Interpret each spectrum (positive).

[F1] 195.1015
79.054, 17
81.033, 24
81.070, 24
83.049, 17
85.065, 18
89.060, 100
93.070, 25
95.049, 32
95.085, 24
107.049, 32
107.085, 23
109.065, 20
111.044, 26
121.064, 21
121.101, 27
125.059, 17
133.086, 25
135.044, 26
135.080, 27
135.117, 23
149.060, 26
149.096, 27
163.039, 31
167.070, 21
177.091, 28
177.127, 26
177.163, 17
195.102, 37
The ion is C11H15O3+. It comes off at 0.2 min.
Fragment ions: m/z 79.054 C6H7+ | m/z 81.033 C5H5O+ | m/z 81.070 C6H9+ | m/z 83.049 C5H7O+ | m/z 85.065 C5H9O+ | m/z 93.070 C7H9+ | m/z 95.049 C6H7O+ | m/z 95.085 C7H11+ | m/z 107.049 C7H7O+ (C4H8O2 lost) | m/z 107.085 C8H11+ (C3H4O3 lost) | m/z 109.065 C7H9O+ (C4H6O2 lost) | m/z 111.044 C6H7O2+ (C5H8O lost) | m/z 121.064 C8H9O+ (C3H6O2 lost) | m/z 121.101 C9H13+ (C2H2O3 lost) | m/z 125.059 C7H9O2+ (C4H6O lost) | m/z 135.044 C8H7O2+ (C3H8O lost) | m/z 135.080 C9H11O+ (C2H4O2 lost) | m/z 149.060 C9H9O2+ (C2H6O lost) | m/z 149.096 C10H13O+ (CH2O2 lost) | m/z 167.070 C9H11O3+ (C2H4 lost) | m/z 177.091 C11H13O2+ (H2O lost) | m/z 195.102 C11H15O3+ precursor

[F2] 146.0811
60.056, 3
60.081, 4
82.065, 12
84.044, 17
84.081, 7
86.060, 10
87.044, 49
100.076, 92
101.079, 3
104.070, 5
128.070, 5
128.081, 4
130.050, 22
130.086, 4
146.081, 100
Ion C6H12NO3+, likely [M+H]+ of C6H11NO3; structure open. Class: Carboxylic acids and derivatives. It comes off at 0.3 min.
Candidates for C6H11NO3 [M+H]+, with the chance of each: CN1CC(O)CC1C(=O)O: 0.11 | O=C(O)C1CCC(O)CN1: 0.03 | none of these: 0.86
Fragment ions: m/z 82.065 C5H8N+ (CH2O2 + H2O lost) | m/z 84.044 C4H6NO+ (C2H6O2 lost) | m/z 84.081 C5H10N+ (CH2O3 lost) | m/z 86.060 C4H8NO+ (C2H4O2 lost) | m/z 87.044 C4H7O2+ (C2H5NO lost) | m/z 100.076 C5H10NO+ (CH2O2 lost) | m/z 104.070 C4H10NO2+ (C2H2O lost) | m/z 128.070 C6H10NO2+ (H2O lost) | m/z 130.050 C5H8NO3+ (CH4 lost) | m/z 146.081 C6H12NO3+ precursor

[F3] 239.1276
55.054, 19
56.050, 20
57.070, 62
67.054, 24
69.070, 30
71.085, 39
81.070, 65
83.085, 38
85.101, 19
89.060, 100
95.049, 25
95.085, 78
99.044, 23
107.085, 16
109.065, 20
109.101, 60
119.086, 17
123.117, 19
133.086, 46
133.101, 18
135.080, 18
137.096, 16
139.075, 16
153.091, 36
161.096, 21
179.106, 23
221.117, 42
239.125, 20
Ion C13H19O4+, likely [M+H]+ of C13H18O4; structure open. It comes off at 0.1 min.
Fragment ions: m/z 55.054 C4H7+ | m/z 57.070 C4H9+ | m/z 67.054 C5H7+ | m/z 69.070 C5H9+ | m/z 71.085 C5H11+ | m/z 81.070 C6H9+ | m/z 83.085 C6H11+ | m/z 85.101 C6H13+ | m/z 89.060 C4H9O2+ | m/z 95.049 C6H7O+ | m/z 95.085 C7H11+ | m/z 99.044 C5H7O2+ | m/z 107.085 C8H11+ | m/z 109.065 C7H9O+ | m/z 109.101 C8H13+ | m/z 119.086 C9H11+ | m/z 123.117 C9H15+ | m/z 133.086 C6H13O3+ | m/z 133.101 C10H13+ | m/z 135.080 C9H11O+ | m/z 137.096 C9H13O+ | m/z 139.075 C8H11O2+ | m/z 153.091 C9H13O2+ (C4H6O2 lost) | m/z 161.096 C11H13O+ (C2H6O3 lost) | m/z 179.106 C11H15O2+ (C2H4O2 lost) | m/z 221.117 C13H17O3+ (H2O lost) | m/z 239.125 C13H19O4+ precursor

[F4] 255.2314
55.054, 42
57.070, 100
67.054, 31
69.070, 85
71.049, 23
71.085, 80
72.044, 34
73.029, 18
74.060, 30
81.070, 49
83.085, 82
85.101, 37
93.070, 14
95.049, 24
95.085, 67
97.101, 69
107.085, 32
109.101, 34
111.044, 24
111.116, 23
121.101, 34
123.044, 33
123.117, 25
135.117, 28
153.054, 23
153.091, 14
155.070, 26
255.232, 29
The ion is C16H31O2+. Class: Fatty Acyls. It comes off at 0.1 min.
Fragment ions: m/z 55.054 C4H7+ | m/z 57.070 C4H9+ | m/z 67.054 C5H7+ | m/z 69.070 C5H9+ | m/z 71.049 C4H7O+ | m/z 71.085 C5H11+ | m/z 73.029 C3H5O2+ | m/z 81.070 C6H9+ | m/z 83.085 C6H11+ | m/z 85.101 C6H13+ | m/z 93.070 C7H9+ | m/z 95.049 C6H7O+ | m/z 95.085 C7H11+ | m/z 97.101 C7H13+ | m/z 107.085 C8H11+ | m/z 109.101 C8H13+ | m/z 111.116 C8H15+ | m/z 121.101 C9H13+ | m/z 123.117 C9H15+ | m/z 135.117 C10H15+ | m/z 255.232 C16H31O2+ precursor

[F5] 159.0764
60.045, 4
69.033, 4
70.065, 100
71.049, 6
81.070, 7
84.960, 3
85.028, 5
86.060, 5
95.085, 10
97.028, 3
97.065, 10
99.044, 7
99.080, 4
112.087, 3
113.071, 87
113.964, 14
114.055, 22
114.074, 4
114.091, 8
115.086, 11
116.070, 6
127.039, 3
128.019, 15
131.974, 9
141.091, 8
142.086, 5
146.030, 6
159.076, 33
The ion is C6H11N2O3+. It comes off at 0.3 min.
Fragment ions: m/z 69.033 C4H5O+ (C2H6N2O2 lost) | m/z 70.065 C4H8N+ (C2H3NO3 lost) | m/z 71.049 C4H7O+ (C2H4N2O2 lost) | m/z 85.028 C4H5O2+ (C2H6N2O lost) | m/z 86.060 C4H8NO+ (C2H3NO2 lost) | m/z 99.044 C5H7O2+ (CH4N2O lost) | m/z 113.071 C5H9N2O+ (CH2O2 lost) | m/z 114.055 C5H8NO2+ (CH3NO lost) | m/z 115.086 C5H11N2O+ (CO2 lost) | m/z 116.070 C5H10NO2+ (HNCO lost) | m/z 159.076 C6H11N2O3+ precursor

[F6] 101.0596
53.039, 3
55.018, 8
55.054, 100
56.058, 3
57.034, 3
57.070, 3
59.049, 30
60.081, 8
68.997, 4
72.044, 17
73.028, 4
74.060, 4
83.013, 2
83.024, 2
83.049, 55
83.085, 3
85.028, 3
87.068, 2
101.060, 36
Ion C5H9O2+, likely [M+H]+ of C5H8O2; structure open. Class: Lactones. It comes off at 0.1 min.
Candidates for C5H8O2 [M+H]+, with the chance of each: 5-valerolactone, O=C1CCCCO1: 0.47 | pent-2-enoic acid, CCC=CC(=O)O: 0.09 | 4-ethyloxetan-2-one, CCC1CC(=O)O1: 0.05 | none of these: 0.39
Fragment ions: m/z 55.018 C3H3O+ (C2H6O lost) | m/z 55.054 C4H7+ (CH2O2 lost) | m/z 59.049 C3H7O+ (C2H2O lost) | m/z 83.049 C5H7O+ (H2O lost) | m/z 101.060 C5H9O2+ precursor

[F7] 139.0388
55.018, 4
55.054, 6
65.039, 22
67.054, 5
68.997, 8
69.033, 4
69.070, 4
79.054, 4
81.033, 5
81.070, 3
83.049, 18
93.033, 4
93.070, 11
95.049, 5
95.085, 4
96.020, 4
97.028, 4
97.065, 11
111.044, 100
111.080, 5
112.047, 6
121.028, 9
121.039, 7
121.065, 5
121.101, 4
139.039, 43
The ion is C7H7O3+. It comes off at 0.0 min.
Fragment ions: m/z 55.018 C3H3O+ (C4H4O2 lost) | m/z 55.054 C4H7+ (C3O3 lost) | m/z 65.039 C5H5+ (C2H2O3 lost) | m/z 67.054 C5H7+ (C2O3 lost) | m/z 68.997 C3HO2+ (C4H6O lost) | m/z 81.033 C5H5O+ (C2H2O2 lost) | m/z 83.049 C5H7O+ (C2O2 lost) | m/z 95.049 C6H7O+ (CO2 lost) | m/z 111.044 C6H7O2+ (CO lost) | m/z 121.028 C7H5O2+ (H2O lost) | m/z 139.039 C7H7O3+ precursor

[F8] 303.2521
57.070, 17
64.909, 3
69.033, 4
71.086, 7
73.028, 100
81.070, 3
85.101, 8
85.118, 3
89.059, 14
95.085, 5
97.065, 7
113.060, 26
Ion C17H35O4+, likely [M+H]+ of C17H34O4; structure open. It comes off at 0.1 min.
Fragment ions: m/z 57.070 C4H9+ | m/z 69.033 C4H5O+ | m/z 71.086 C5H11+ | m/z 73.028 C3H5O2+ | m/z 85.101 C6H13+ | m/z 95.085 C7H11+ | m/z 97.065 C6H9O+ | m/z 113.060 C6H9O2+

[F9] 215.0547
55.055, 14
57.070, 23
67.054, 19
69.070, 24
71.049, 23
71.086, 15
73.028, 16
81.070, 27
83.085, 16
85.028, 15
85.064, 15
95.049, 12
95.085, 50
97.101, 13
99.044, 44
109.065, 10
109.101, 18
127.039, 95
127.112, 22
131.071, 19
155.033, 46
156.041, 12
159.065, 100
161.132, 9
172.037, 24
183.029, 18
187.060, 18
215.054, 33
The ion is C9H11O6+. It comes off at 0.2 min.
Fragment ions: m/z 55.055 C4H7+ | m/z 67.054 C5H7+ | m/z 69.070 C5H9+ | m/z 71.049 C4H7O+ | m/z 73.028 C3H5O2+ | m/z 81.070 C6H9+ | m/z 83.085 C6H11+ | m/z 85.028 C4H5O2+ | m/z 85.064 C5H9O+ | m/z 95.049 C6H7O+ | m/z 99.044 C5H7O2+ | m/z 109.065 C7H9O+ | m/z 127.039 C6H7O3+ (C3H4O3 lost) | m/z 131.071 C6H11O3+ (C3O3 lost) | m/z 155.033 C7H7O4+ (C2H4O2 lost) | m/z 156.041 C7H8O4+• | m/z 159.065 C7H11O4+ (C2O2 lost) | m/z 172.037 C7H8O5+• | m/z 183.029 C8H7O5+ (CH4O lost) | m/z 187.060 C8H11O5+ (CO lost) | m/z 215.054 C9H11O6+ precursor

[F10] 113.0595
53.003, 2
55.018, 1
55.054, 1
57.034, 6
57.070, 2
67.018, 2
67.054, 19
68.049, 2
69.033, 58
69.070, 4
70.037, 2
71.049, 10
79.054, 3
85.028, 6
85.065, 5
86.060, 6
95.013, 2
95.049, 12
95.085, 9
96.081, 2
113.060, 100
The ion is C6H9O2+. It comes off at 0.0 min.
Fragment ions: m/z 57.034 C3H5O+ (C3H4O lost) | m/z 67.054 C5H7+ (CH2O2 lost) | m/z 69.033 C4H5O+ (C2H4O lost) | m/z 69.070 C5H9+ (CO2 lost) | m/z 71.049 C4H7O+ (C2H2O lost) | m/z 85.028 C4H5O2+ (C2H4 lost) | m/z 85.065 C5H9O+ (CO lost) | m/z 95.049 C6H7O+ (H2O lost) | m/z 113.060 C6H9O2+ precursor

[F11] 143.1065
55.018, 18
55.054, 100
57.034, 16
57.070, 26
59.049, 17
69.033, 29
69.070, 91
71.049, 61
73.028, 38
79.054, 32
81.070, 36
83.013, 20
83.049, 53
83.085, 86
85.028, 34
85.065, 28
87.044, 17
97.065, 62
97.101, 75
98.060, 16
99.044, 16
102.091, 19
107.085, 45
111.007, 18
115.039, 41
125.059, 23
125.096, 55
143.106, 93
The ion is C8H15O2+. It comes off at 0.1 min.
Fragment ions: m/z 55.018 C3H3O+ (C5H12O lost) | m/z 55.054 C4H7+ (C4H8O2 lost) | m/z 57.034 C3H5O+ (C5H10O lost) | m/z 57.070 C4H9+ (C4H6O2 lost) | m/z 59.049 C3H7O+ (C5H8O lost) | m/z 69.033 C4H5O+ (C4H10O lost) | m/z 69.070 C5H9+ (C3H6O2 lost) | m/z 71.049 C4H7O+ (C4H8O lost) | m/z 73.028 C3H5O2+ (C5H10 lost) | m/z 79.054 C6H7+ (C2H8O2 lost) | m/z 81.070 C6H9+ (C2H6O2 lost) | m/z 83.049 C5H7O+ (C3H8O lost) | m/z 83.085 C6H11+ (C2H4O2 lost) | m/z 85.028 C4H5O2+ (C4H10 lost) | m/z 85.065 C5H9O+ (C3H6O lost) | m/z 87.044 C4H7O2+ (C4H8 lost) | m/z 97.065 C6H9O+ (C2H6O lost) | m/z 97.101 C7H13+ (CH2O2 lost) | m/z 99.044 C5H7O2+ (C3H8 lost) | m/z 107.085 C8H11+ (2 H2O lost) | m/z 125.096 C8H13O+ (H2O lost) | m/z 143.106 C8H15O2+ precursor

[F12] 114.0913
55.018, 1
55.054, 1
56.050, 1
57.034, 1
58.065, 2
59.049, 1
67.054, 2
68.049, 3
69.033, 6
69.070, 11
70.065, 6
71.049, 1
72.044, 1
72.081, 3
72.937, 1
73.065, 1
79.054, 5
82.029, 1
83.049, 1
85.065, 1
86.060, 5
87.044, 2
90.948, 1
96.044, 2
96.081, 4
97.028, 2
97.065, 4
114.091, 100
The ion is C6H12NO+. It comes off at 0.4 min.
Fragment ions: m/z 55.018 C3H3O+ (C3H9N lost) | m/z 55.054 C4H7+ (C2H5NO lost) | m/z 56.050 C3H6N+ (C3H6O lost) | m/z 57.034 C3H5O+ (C3H7N lost) | m/z 58.065 C3H8N+ (C3H4O lost) | m/z 59.049 C3H7O+ (C3H5N lost) | m/z 67.054 C5H7+ (CH5NO lost) | m/z 68.049 C4H6N+ (C2H6O lost) | m/z 69.033 C4H5O+ (C2H7N lost) | m/z 69.070 C5H9+ (CH3NO lost) | m/z 70.065 C4H8N+ (C2H4O lost) | m/z 71.049 C4H7O+ (C2H5N lost) | m/z 72.044 C3H6NO+ (C3H6 lost) | m/z 72.081 C4H10N+ (C2H2O lost) | m/z 73.065 C4H9O+ (C2H3N lost) | m/z 79.054 C6H7+ (H2O + NH3 lost) | m/z 83.049 C5H7O+ (CH5N lost) | m/z 85.065 C5H9O+ (CH3N lost) | m/z 86.060 C4H8NO+ (C2H4 lost) | m/z 96.081 C6H10N+ (H2O lost) | m/z 97.065 C6H9O+ (NH3 lost) | m/z 114.091 C6H12NO+ precursor

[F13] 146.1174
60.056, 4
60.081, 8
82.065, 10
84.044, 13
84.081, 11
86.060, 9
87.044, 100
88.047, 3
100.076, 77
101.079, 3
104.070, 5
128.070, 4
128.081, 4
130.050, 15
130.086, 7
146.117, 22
The ion is C7H16NO2+. It comes off at 0.3 min.
Candidates for C7H16NO2 [M]+, with the chance of each: Acetylcholine, CC(=O)OCC[N+](C)(C)C: 0.40 | Deoxycarnitine, C[N+](C)(C)CCCC(=O)O: 0.13 | none of these: 0.47
Fragment ions: m/z 60.081 C3H10N+ (C4H6O2 lost) | m/z 82.065 C5H8N+ (C2H8O2 lost) | m/z 84.044 C4H6NO+ (C3H10O lost) | m/z 84.081 C5H10N+ (C2H6O2 lost) | m/z 86.060 C4H8NO+ (C3H8O lost) | m/z 87.044 C4H7O2+ (C3H9N lost) | m/z 100.076 C5H10NO+ (C2H6O lost) | m/z 104.070 C4H10NO2+ (C3H6 lost) | m/z 130.086 C6H12NO2+ (CH4 lost) | m/z 146.117 C7H16NO2+ precursor

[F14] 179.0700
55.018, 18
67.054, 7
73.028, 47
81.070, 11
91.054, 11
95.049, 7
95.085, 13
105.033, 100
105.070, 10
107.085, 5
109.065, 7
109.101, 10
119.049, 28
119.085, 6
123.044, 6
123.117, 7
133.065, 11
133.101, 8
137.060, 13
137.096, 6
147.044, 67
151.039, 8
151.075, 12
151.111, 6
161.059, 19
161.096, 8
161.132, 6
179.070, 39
The ion is C10H11O3+. It comes off at 0.1 min.
Fragment ions: m/z 55.018 C3H3O+ | m/z 67.054 C5H7+ | m/z 73.028 C3H5O2+ | m/z 81.070 C6H9+ (C4H2O3 lost) | m/z 91.054 C7H7+ (C3H4O3 lost) | m/z 95.049 C6H7O+ (C4H4O2 lost) | m/z 95.085 C7H11+ (C3O3 lost) | m/z 105.033 C7H5O+ (C3H6O2 lost) | m/z 105.070 C8H9+ (C2H2O3 lost) | m/z 107.085 C8H11+ (C2O3 lost) | m/z 109.065 C7H9O+ (C3H2O2 lost) | m/z 119.049 C8H7O+ (C2H4O2 lost) | m/z 123.044 C7H7O2+ (C3H4O lost) | m/z 133.065 C9H9O+ (CH2O2 lost) | m/z 137.060 C8H9O2+ (C2H2O lost) | m/z 147.044 C9H7O2+ (CH4O lost) | m/z 151.039 C8H7O3+ (C2H4 lost) | m/z 151.075 C9H11O2+ (CO lost) | m/z 161.059 C10H9O2+ (H2O lost) | m/z 179.070 C10H11O3+ precursor

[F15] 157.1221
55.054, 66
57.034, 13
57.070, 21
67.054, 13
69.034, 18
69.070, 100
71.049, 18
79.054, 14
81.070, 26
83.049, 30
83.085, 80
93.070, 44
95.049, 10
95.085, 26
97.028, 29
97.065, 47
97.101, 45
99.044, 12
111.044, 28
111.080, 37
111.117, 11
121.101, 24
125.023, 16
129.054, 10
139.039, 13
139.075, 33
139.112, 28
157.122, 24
Ion C9H17O2+, likely [M+H]+ of C9H16O2; structure open. Class: Lactones. It comes off at 0.1 min.
Candidates for C9H16O2 [M+H]+, with the chance of each: Hept-trans-2-en-1-yl acetate, CCCCC=CCOC(C)=O: 0.07 | hex-2-en-1-yl propanoate, CCCC=CCOC(=O)CC: 0.06 | Delta-nonalactone, CCCCC1CCCC(=O)O1: 0.04 | Allyl hexanoate, C=CCOC(=O)CCCCC: 0.03 | none of these: 0.80
Fragment ions: m/z 55.054 C4H7+ | m/z 57.034 C3H5O+ | m/z 57.070 C4H9+ | m/z 67.054 C5H7+ (C4H10O2 lost) | m/z 69.034 C4H5O+ (C5H12O lost) | m/z 69.070 C5H9+ (C4H8O2 lost) | m/z 71.049 C4H7O+ (C5H10O lost) | m/z 79.054 C6H7+ (C3H10O2 lost) | m/z 81.070 C6H9+ (C3H8O2 lost) | m/z 83.049 C5H7O+ (C4H10O lost) | m/z 83.085 C6H11+ (C3H6O2 lost) | m/z 93.070 C7H9+ (C2H8O2 lost) | m/z 95.049 C6H7O+ (C3H10O lost) | m/z 95.085 C7H11+ (C2H6O2 lost) | m/z 97.065 C6H9O+ (C3H8O lost) | m/z 97.101 C7H13+ (C2H4O2 lost) | m/z 99.044 C5H7O2+ (C4H10 lost) | m/z 111.080 C7H11O+ (C2H6O lost) | m/z 111.117 C8H15+ (CH2O2 lost) | m/z 121.101 C9H13+ (2 H2O lost) | m/z 139.112 C9H15O+ (H2O lost) | m/z 157.122 C9H17O2+ precursor

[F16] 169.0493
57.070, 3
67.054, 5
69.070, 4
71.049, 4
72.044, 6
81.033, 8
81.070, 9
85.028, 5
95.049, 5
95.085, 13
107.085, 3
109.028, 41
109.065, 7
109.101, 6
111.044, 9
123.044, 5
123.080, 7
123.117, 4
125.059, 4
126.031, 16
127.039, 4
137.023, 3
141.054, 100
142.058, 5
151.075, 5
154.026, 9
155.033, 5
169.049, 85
Ion C8H9O4+, likely [M+H]+ of C8H8O4; structure open. It comes off at 0.0 min.
Candidates for C8H8O4 [M+H]+, with the chance of each: 2,6-Dimethoxyquinone, COC1=CC(=O)C=C(OC)C1=O: 0.30 | 2,5-Dimethoxy-1,4-benzoquinone, COC1=CC(=O)C(OC)=CC1=O: 0.17 | 4,5-dimethoxycyclohexa-3,5-diene-1,2-dione, COC1=CC(=O)C(=O)C=C1OC: 0.09 | 3,5-dimethoxycyclohexa-3,5-diene-1,2-dione, COC1=CC(=O)C(=O)C(OC)=C1: 0.05 | none of these: 0.39
Fragment ions: m/z 67.054 C5H7+ | m/z 71.049 C4H7O+ (C4H2O3 lost) | m/z 81.033 C5H5O+ (C3H4O3 lost) | m/z 81.070 C6H9+ (C2O4 lost) | m/z 85.028 C4H5O2+ (C4H4O2 lost) | m/z 95.049 C6H7O+ (C2H2O3 lost) | m/z 109.028 C6H5O2+ (C2H4O2 lost) | m/z 111.044 C6H7O2+ (C2H2O2 lost) | m/z 123.044 C7H7O2+ (CH2O2 lost) | m/z 126.031 C6H6O3+• | m/z 127.039 C6H7O3+ (C2H2O lost) | m/z 141.054 C7H9O3+ (CO lost) | m/z 155.033 C7H7O4+ (CH2 lost) | m/z 169.049 C8H9O4+ precursor

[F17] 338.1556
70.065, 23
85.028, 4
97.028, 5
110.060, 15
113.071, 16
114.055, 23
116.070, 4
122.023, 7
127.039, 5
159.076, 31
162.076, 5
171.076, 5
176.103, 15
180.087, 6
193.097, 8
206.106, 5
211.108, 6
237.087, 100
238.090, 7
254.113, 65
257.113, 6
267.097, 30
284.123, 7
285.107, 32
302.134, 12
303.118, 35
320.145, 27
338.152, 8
Ion C12H24N3O8+, likely [M+H]+ of C12H23N3O8; structure open. Class: Carboxylic acids and derivatives. It comes off at 0.3 min.
Candidates for C12H23N3O8 [M+H]+, with the chance of each: NC(=O)NCCCC(NCC(=O)C(O)C(O)C(O)CO)C(=O)O (in silico): 0.12 | NC(=O)NCCCC(NCC1(O)OC(CO)C(O)C1O)C(=O)O (in silico): 0.03 | none of these: 0.85
Fragment ions: m/z 70.065 C4H8N+ | m/z 85.028 C4H5O2+ | m/z 97.028 C5H5O2+ | m/z 110.060 C6H8NO+ | m/z 113.071 C5H9N2O+ | m/z 114.055 C5H8NO2+ | m/z 116.070 C5H10NO2+ | m/z 122.023 C6H4NO2+ | m/z 127.039 C6H7O3+ | m/z 159.076 C6H11N2O3+ | m/z 162.076 C6H12NO4+ | m/z 171.076 C7H11N2O3+ | m/z 176.103 C6H14N3O3+ | m/z 180.087 C6H14NO5+ | m/z 193.097 C10H13N2O2+ | m/z 211.108 C10H15N2O3+ | m/z 237.087 C11H13N2O4+ | m/z 254.113 C11H16N3O4+ (CH8O4 lost) | m/z 257.113 C11H17N2O5+ (CH7NO3 lost) | m/z 267.097 C12H15N2O5+ (H9NO3 lost) | m/z 284.123 C12H18N3O5+ (3 H2O lost) | m/z 285.107 C12H17N2O6+ (2 H2O + NH3 lost) | m/z 302.134 C12H20N3O6+ (2 H2O lost) | m/z 303.118 C12H19N2O7+ (H2O + NH3 lost) | m/z 320.145 C12H22N3O7+ (H2O lost) | m/z 338.152 C12H24N3O8+ precursor

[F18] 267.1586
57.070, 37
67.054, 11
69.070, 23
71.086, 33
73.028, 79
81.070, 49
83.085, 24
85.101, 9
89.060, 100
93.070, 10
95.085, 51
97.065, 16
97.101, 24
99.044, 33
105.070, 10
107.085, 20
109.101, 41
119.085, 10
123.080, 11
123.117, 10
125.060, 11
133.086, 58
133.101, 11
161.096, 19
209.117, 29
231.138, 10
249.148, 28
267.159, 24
The ion is C15H23O4+. It comes off at 0.1 min.
Fragment ions: m/z 57.070 C4H9+ | m/z 67.054 C5H7+ | m/z 69.070 C5H9+ | m/z 71.086 C5H11+ | m/z 73.028 C3H5O2+ | m/z 81.070 C6H9+ | m/z 83.085 C6H11+ | m/z 85.101 C6H13+ | m/z 93.070 C7H9+ | m/z 95.085 C7H11+ | m/z 97.065 C6H9O+ | m/z 97.101 C7H13+ | m/z 99.044 C5H7O2+ | m/z 105.070 C8H9+ | m/z 107.085 C8H11+ | m/z 109.101 C8H13+ | m/z 119.085 C9H11+ | m/z 123.080 C8H11O+ | m/z 123.117 C9H15+ | m/z 125.060 C7H9O2+ | m/z 133.101 C10H13+ | m/z 161.096 C11H13O+ | m/z 209.117 C12H17O3+ (C3H6O lost) | m/z 231.138 C15H19O2+ (2 H2O lost) | m/z 249.148 C15H21O3+ (H2O lost) | m/z 267.159 C15H23O4+ precursor

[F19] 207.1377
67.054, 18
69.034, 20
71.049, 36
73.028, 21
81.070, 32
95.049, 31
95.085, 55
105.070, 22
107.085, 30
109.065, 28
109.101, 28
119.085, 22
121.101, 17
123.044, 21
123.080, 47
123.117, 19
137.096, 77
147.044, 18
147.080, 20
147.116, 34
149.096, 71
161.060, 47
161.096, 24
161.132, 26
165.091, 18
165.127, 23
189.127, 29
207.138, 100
The ion is C13H19O2+. It comes off at 0.1 min.
Fragment ions: m/z 67.054 C5H7+ | m/z 69.034 C4H5O+ | m/z 71.049 C4H7O+ | m/z 73.028 C3H5O2+ | m/z 81.070 C6H9+ | m/z 95.049 C6H7O+ | m/z 95.085 C7H11+ | m/z 105.070 C8H9+ | m/z 107.085 C8H11+ | m/z 109.065 C7H9O+ (C6H10O lost) | m/z 109.101 C8H13+ (C5H6O2 lost) | m/z 119.085 C9H11+ (C4H8O2 lost) | m/z 121.101 C9H13+ (C4H6O2 lost) | m/z 123.044 C7H7O2+ (C6H12 lost) | m/z 123.080 C8H11O+ (C5H8O lost) | m/z 123.117 C9H15+ (C4H4O2 lost) | m/z 137.096 C9H13O+ (C4H6O lost) | m/z 147.080 C10H11O+ (C3H8O lost) | m/z 147.116 C11H15+ (C2H4O2 lost) | m/z 149.096 C10H13O+ (C3H6O lost) | m/z 161.096 C11H13O+ (C2H6O lost) | m/z 161.132 C12H17+ (CH2O2 lost) | m/z 165.091 C10H13O2+ (C3H6 lost) | m/z 165.127 C11H17O+ (C2H2O lost) | m/z 189.127 C13H17O+ (H2O lost) | m/z 207.138 C13H19O2+ precursor

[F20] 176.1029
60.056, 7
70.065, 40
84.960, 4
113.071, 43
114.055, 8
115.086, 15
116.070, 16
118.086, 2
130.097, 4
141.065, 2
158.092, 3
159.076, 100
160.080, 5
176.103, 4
Neutral formula C6H13N3O3 ([M+H]+); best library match Citrulline, SMILES C(N)(=O)NCCCC(N)C(=O)O. Compound class: Carboxylic acids and derivatives. May be an in-source fragment of F17. It comes off at 0.3 min.
Fragment ions: m/z 70.065 C4H8N+ | m/z 113.071 C5H9N2O+ (CH5NO2 lost) | m/z 114.055 C5H8NO2+ (CH6N2O lost) | m/z 115.086 C5H11N2O+ (CH3NO2 lost) | m/z 116.070 C5H10NO2+ (CH4N2O lost) | m/z 130.097 C5H12N3O+ (CH2O2 lost) | m/z 141.065 C6H9N2O2+ (H2O + NH3 lost) | m/z 159.076 C6H11N2O3+ (NH3 lost) | m/z 176.103 C6H14N3O3+ precursor

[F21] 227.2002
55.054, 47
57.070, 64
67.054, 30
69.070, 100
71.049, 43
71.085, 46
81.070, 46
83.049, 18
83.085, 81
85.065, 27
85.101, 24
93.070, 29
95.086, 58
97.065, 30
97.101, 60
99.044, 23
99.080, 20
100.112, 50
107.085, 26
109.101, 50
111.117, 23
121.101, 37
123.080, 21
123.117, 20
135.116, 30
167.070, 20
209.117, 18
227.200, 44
The ion is C14H27O2+. Class: Fatty Acyls. It comes off at 0.1 min.
Fragment ions: m/z 55.054 C4H7+ | m/z 57.070 C4H9+ | m/z 67.054 C5H7+ | m/z 69.070 C5H9+ | m/z 71.049 C4H7O+ | m/z 71.085 C5H11+ | m/z 81.070 C6H9+ | m/z 83.049 C5H7O+ | m/z 83.085 C6H11+ | m/z 85.065 C5H9O+ | m/z 85.101 C6H13+ | m/z 93.070 C7H9+ | m/z 95.086 C7H11+ | m/z 97.065 C6H9O+ | m/z 97.101 C7H13+ | m/z 99.044 C5H7O2+ | m/z 99.080 C6H11O+ | m/z 107.085 C8H11+ | m/z 109.101 C8H13+ | m/z 111.117 C8H15+ | m/z 121.101 C9H13+ | m/z 123.080 C8H11O+ | m/z 123.117 C9H15+ | m/z 227.200 C14H27O2+ precursor

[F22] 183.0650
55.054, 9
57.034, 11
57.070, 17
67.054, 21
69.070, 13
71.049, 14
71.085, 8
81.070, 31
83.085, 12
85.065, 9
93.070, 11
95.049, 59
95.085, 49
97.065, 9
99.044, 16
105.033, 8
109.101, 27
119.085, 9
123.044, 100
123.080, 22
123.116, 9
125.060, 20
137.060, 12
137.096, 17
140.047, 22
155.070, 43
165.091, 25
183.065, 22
The ion is C9H11O4+. It comes off at 0.1 min.
Fragment ions: m/z 55.054 C4H7+ | m/z 57.034 C3H5O+ | m/z 67.054 C5H7+ | m/z 69.070 C5H9+ | m/z 71.049 C4H7O+ | m/z 81.070 C6H9+ | m/z 83.085 C6H11+ (C3O4 lost) | m/z 85.065 C5H9O+ (C4H2O3 lost) | m/z 93.070 C7H9+ (C2H2O4 lost) | m/z 95.049 C6H7O+ (C3H4O3 lost) | m/z 95.085 C7H11+ (C2O4 lost) | m/z 97.065 C6H9O+ (C3H2O3 lost) | m/z 99.044 C5H7O2+ (C4H4O2 lost) | m/z 105.033 C7H5O+ (C2H6O3 lost) | m/z 123.044 C7H7O2+ (C2H4O2 lost) | m/z 125.060 C7H9O2+ (C2H2O2 lost) | m/z 137.060 C8H9O2+ (CH2O2 lost) | m/z 140.047 C7H8O3+• | m/z 155.070 C8H11O3+ (CO lost) | m/z 183.065 C9H11O4+ precursor

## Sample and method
Source given for the study: built environment
Acquired on: Q Exactive
Preparation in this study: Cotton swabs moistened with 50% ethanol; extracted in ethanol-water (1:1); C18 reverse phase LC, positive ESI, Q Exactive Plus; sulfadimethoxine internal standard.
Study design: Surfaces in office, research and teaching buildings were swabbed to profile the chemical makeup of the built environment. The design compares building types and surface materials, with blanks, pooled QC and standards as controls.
Run details: material: cloth surface swab; extract: 50% ethanol; method: C18 positive ESI Q Exactive Plus; setting: office building; surface location: floor_by_exit
Project: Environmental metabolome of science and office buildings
Tags: built environment
Accession: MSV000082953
